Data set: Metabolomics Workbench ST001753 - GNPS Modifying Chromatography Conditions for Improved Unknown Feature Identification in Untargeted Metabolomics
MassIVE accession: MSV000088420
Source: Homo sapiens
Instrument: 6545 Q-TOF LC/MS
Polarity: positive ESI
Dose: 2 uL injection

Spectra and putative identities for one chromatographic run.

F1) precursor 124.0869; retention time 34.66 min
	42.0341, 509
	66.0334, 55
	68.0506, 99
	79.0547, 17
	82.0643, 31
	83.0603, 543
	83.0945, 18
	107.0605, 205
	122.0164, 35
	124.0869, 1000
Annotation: Ion formula C6H10N3+; adduct and structure open. Confidence 1.00.
Fragment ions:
  42.0341 C2H4N+ (loss of C4H6N2)
  66.0334 C4H4N+ (loss of C2H6N2)
  82.0643 C5H8N+ (loss of CH2N2)
  83.0603 C4H7N2+ (loss of C2H3N)
  107.0605 C6H7N2+ (loss of NH3)
  124.0869 precursor

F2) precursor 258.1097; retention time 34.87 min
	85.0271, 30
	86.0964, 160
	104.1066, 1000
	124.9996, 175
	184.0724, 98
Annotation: C8H20NO6P, seen as [M+H]+. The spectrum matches Glycero-3-phosphocholine, C[N+](C)(C)CCOP(=O)([O-])OCC(O)CO (MSI level 2). Class: Glycerophospholipids.
Fragment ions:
  86.0964 C5H12N+ (loss of C3H9O6P)
  104.1066 C5H14NO+ (loss of C3H7O5P)
  124.9996 C2H6O4P+ (loss of C6H15NO2)
  184.0724 C5H15NO4P+ (loss of C3H6O2)

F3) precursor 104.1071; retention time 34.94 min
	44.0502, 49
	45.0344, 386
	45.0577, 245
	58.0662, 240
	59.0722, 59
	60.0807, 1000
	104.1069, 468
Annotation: Choline, C5H14NO, [M]+, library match (level 2). SMILES C[N+](C)(C)CCO May be an in-source fragment of F2.
Fragment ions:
  44.0502 C2H6N+ (loss of C3H8O)
  60.0807 C3H10N+ protonated trimethylamine
  104.1069 precursor

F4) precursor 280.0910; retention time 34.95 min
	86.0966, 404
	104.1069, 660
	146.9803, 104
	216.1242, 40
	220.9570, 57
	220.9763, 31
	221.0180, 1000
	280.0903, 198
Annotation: Best structure, with high confidence: Glycero-3-phosphocholine, C[N+](C)(C)CCOP(=O)([O-])OCC(O)CO (C8H20NO6P, [M+Na]+). Likely class: Glycerophospholipids. Confidence 0.97.
Possible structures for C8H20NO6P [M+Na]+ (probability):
  Glycero-3-phosphocholine, C[N+](C)(C)CCOP(=O)([O-])OCC(O)CO 97%
  other 3%
Fragment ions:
  86.0966 C5H12N+ (loss of C3H8NaO6P)
  104.1069 C5H14NO+ choline
  221.0180 C5H11NaO6P+ (*CCOP(=O)([O-])OCC(O)CO)
  280.0903 precursor

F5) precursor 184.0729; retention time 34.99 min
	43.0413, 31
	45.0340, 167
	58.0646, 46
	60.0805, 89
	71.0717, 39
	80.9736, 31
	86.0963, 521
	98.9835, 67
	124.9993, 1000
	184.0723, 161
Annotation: Ion formula C5H15NO4P+; adduct and structure open. Confidence 1.00.
Fragment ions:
  45.0340 C2H5O+ (loss of C3H10NO3P)
  58.0646 C3H8N+ (loss of C2H7O4P)
  60.0805 C3H10N+ (loss of C2H5O4P)
  86.0963 C5H12N+ (loss of H3PO4)
  98.9835 H4O4P+ (loss of C5H11N)
  124.9993 C2H6O4P+ (loss of C3H9N)
  184.0723 precursor

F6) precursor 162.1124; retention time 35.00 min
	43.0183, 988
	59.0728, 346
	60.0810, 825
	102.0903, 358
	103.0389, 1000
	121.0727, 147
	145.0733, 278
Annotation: Likely formula C7H16NO3 ([M]+, ion C7H16NO3+). Confidence 0.94.
Possible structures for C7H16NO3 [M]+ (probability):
  Carnitine, C[N+](C)(C)CC(O)CC(=O)O 16%
  CC(=O)OC(O)C[N+](C)(C)C (in silico) 8%
  other 76%
Fragment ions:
  43.0183 C2H3O+ (loss of C5H13NO2)
  60.0810 C3H10N+ (loss of C4H6O3)
  102.0903 C5H12NO+ (loss of C2H4O2)
  103.0389 C4H7O3+ (loss of C3H9N)

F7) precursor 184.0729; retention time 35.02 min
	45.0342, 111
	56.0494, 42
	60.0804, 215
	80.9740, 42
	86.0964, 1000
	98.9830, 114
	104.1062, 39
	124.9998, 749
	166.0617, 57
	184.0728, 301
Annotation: Ion formula C5H15NO4P+; adduct and structure open. Confidence 1.00.
Fragment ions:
  45.0342 C2H5O+ (loss of C3H10NO3P)
  56.0494 C3H6N+ (loss of C2H9O4P)
  60.0804 C3H10N+ (loss of C2H5O4P)
  80.9740 H2O3P+ (loss of C5H13NO)
  86.0964 C5H12N+ (loss of H3PO4)
  98.9830 H4O4P+ (loss of C5H11N)
  124.9998 C2H6O4P+ (loss of C3H9N)
  166.0617 C5H13NO3P+ (loss of H2O)
  184.0728 precursor

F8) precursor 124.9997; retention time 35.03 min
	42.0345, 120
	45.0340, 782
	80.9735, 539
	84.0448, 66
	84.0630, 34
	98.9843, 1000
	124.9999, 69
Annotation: Ion formula C2H6O4P+; adduct and structure open. May be an in-source fragment. Confidence 0.99.
Fragment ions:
  45.0340 C2H5O+ (loss of HPO3)
  80.9735 H2O3P+ (loss of C2H4O)
  98.9843 H4O4P+ (loss of C2H2)
  124.9999 precursor

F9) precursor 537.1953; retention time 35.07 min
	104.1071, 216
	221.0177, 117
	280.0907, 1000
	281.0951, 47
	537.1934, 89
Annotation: Ion formula C16H40N2NaO12P2+; adduct and structure open. Likely class: Glycerophospholipids. Confidence 0.97.
Fragment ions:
  104.1071 C5H14NO+
  280.0907 C8H20NNaO6P+
  537.1934 precursor

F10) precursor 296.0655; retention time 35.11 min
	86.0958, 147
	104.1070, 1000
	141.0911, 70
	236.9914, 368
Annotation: Best structure, with high confidence: Glycero-3-phosphocholine, C[N+](C)(C)CCOP(=O)([O-])OCC(O)CO (C8H20NO6P, [M+K]+). Likely class: Glycerophospholipids. Confidence 0.95.
Possible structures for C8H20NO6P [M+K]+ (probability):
  Glycero-3-phosphocholine, C[N+](C)(C)CCOP(=O)([O-])OCC(O)CO 95%
  other 5%
Fragment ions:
  86.0958 C5H12N+
  104.1070 C5H14NO+ choline
  141.0911 C8H13O2+ (loss of H7KNO4P)
  236.9914 C5H11KO6P+ (*CCOP(=O)([O-])OCC(O)CO)

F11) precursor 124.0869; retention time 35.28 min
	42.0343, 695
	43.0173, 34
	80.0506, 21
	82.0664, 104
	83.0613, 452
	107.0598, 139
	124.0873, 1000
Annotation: Ion formula C6H10N3+; adduct and structure open. Confidence 1.00.
Fragment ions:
  42.0343 C2H4N+ (loss of C4H6N2)
  107.0598 C6H7N2+ (loss of NH3)
  124.0873 precursor

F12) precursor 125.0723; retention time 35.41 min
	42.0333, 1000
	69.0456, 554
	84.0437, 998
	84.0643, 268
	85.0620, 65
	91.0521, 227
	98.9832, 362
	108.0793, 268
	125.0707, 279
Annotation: Ion formula C6H9N2O+; adduct and structure open. Confidence 0.91.
Fragment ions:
  42.0333 C2H4N+ (loss of C4H5NO)
  69.0456 C3H5N2+ (loss of C3H4O)
  84.0437 C4H6NO+ (loss of C2H3N)
  125.0707 precursor

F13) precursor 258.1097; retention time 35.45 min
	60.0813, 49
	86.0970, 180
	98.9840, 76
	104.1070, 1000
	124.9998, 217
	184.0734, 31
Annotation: Level 2: Glycero-3-phosphocholine | C8H20NO6P | [M+H]+ | C[N+](C)(C)CCOP(=O)([O-])OCC(O)CO. Compound class: Glycerophospholipids.
Fragment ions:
  60.0813 C3H10N+ (loss of C5H11O6P)
  86.0970 C5H12N+ (loss of C3H9O6P)
  98.9840 H4O4P+ (loss of C8H17NO2)
  104.1070 C5H14NO+ (loss of C3H7O5P)
  124.9998 C2H6O4P+ (loss of C6H15NO2)
  184.0734 C5H15NO4P+ (loss of C3H6O2)

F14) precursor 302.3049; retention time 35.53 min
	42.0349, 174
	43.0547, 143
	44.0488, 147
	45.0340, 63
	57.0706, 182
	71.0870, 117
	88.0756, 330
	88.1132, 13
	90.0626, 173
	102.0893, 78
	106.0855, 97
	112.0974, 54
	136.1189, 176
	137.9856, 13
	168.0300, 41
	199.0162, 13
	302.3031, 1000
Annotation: Ion formula C18H40NO2+; adduct and structure open. Confidence 0.99.
Possible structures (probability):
  stearic acid, CCCCCCCCCCCCCCCCCC(=O)O as [M+NH4]+ 30%
  2,2'-(Tetradecylimino)diethanol, CCCCCCCCCCCCCCN(CCO)CCO as [M+H]+ 17%
  other 53%
Fragment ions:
  43.0547 C3H7+
  44.0488 C2H6N+
  45.0340 C2H5O+
  57.0706 C4H9+
  88.0756 C4H10NO+
  106.0855 C4H12NO2+ (loss of C14H28)
  302.3031 precursor

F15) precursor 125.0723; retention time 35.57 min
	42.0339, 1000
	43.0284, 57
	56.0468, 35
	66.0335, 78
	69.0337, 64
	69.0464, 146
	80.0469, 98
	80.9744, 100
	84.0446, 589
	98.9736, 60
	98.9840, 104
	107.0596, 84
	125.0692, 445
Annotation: Ion formula C6H9N2O+; adduct and structure open. Confidence 0.91.
Fragment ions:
  42.0339 C2H4N+ (loss of C4H5NO)
  66.0335 C4H4N+ (loss of C2H5NO)
  69.0337 C4H5O+ (loss of C2H4N2)
  84.0446 C4H6NO+ (loss of C2H3N)
  107.0596 C6H7N2+ (loss of H2O)
  125.0692 precursor

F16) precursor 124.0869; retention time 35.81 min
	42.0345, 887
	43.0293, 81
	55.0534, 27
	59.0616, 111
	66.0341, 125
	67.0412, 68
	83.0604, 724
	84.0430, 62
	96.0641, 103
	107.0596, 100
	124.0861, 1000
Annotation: Ion formula C6H10N3+; adduct and structure open. May be an in-source fragment. Confidence 0.98.
Fragment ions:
  42.0345 C2H4N+ (loss of C4H6N2)
  66.0341 C4H4N+ (loss of C2H6N2)
  83.0604 C4H7N2+ (loss of C2H3N)
  107.0596 C6H7N2+ (loss of NH3)
  124.0861 precursor

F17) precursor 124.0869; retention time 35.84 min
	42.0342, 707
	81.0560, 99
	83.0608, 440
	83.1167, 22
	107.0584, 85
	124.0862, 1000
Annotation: Ion formula C6H10N3+; adduct and structure open. May be an in-source fragment. Confidence 1.00.
Fragment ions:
  42.0342 C2H4N+ (loss of C4H6N2)
  83.0608 C4H7N2+ (loss of C2H3N)
  124.0862 precursor

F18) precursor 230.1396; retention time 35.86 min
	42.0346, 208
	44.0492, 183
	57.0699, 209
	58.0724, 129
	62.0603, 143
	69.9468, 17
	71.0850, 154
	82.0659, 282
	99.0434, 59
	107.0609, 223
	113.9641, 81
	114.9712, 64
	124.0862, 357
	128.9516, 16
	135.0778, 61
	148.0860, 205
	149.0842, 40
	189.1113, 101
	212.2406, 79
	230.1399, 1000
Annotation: Ion formula C12H16N5+; adduct and structure open. Likely class: Diazines. Confidence 0.94.
Fragment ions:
  42.0346 C2H4N+ (loss of C10H12N4)
  44.0492 C2H6N+ (loss of C10H10N4)
  57.0699 C4H9+ (loss of C8H7N5)
  71.0850 C5H11+ (loss of C7H5N5)
  82.0659 C5H8N+ (loss of C7H8N4)
  107.0609 C6H7N2+ (loss of C6H9N3)
  124.0862 C6H10N3+ (loss of C6H6N2)
  148.0860 C8H10N3+ (loss of C4H6N2)
  230.1399 precursor

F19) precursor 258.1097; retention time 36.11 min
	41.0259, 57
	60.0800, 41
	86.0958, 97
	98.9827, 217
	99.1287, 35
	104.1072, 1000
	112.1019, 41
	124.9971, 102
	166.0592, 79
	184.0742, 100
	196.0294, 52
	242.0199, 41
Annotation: [M+H]+ of Glycero-3-phosphocholine (C8H20NO6P); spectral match. C[N+](C)(C)CCOP(=O)([O-])OCC(O)CO.
Fragment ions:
  86.0958 C5H12N+ (loss of C3H9O6P)
  104.1072 C5H14NO+ (loss of C3H7O5P)

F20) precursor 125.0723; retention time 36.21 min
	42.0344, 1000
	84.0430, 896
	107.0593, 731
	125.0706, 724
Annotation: Ion formula C6H9N2O+; adduct and structure open. Confidence 0.92.
Fragment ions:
  42.0344 C2H4N+ (loss of C4H5NO)
  107.0593 C6H7N2+ (loss of H2O)
  125.0706 precursor

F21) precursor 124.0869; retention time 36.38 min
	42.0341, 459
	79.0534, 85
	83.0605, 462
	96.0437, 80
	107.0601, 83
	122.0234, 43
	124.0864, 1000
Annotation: Ion formula C6H10N3+; adduct and structure open. Confidence 1.00.
Fragment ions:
  42.0341 C2H4N+ (loss of C4H6N2)
  83.0605 C4H7N2+ (loss of C2H3N)
  107.0601 C6H7N2+ (loss of NH3)
  124.0864 precursor

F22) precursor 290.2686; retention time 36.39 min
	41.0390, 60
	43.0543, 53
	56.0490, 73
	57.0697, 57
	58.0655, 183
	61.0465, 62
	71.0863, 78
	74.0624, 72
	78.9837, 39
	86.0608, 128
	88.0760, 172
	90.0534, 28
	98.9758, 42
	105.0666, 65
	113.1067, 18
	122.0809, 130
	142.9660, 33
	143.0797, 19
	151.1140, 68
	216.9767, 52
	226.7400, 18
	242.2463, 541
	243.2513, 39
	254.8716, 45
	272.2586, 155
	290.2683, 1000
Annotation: Likely formula C16H35NO3 ([M+H]+, ion C16H36NO3+). Confidence 0.72.
Fragment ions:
  41.0390 C3H5+
  43.0543 C3H7+
  56.0490 C3H6N+
  57.0697 C4H9+
  58.0655 C3H8N+
  71.0863 C5H11+
  86.0608 C4H8NO+
  88.0760 C4H10NO+
  122.0809 C4H12NO3+ (loss of C12H24)
  242.2463 C15H32NO+ (loss of CH4O2)
  272.2586 C16H34NO2+ (loss of H2O)
  290.2683 precursor
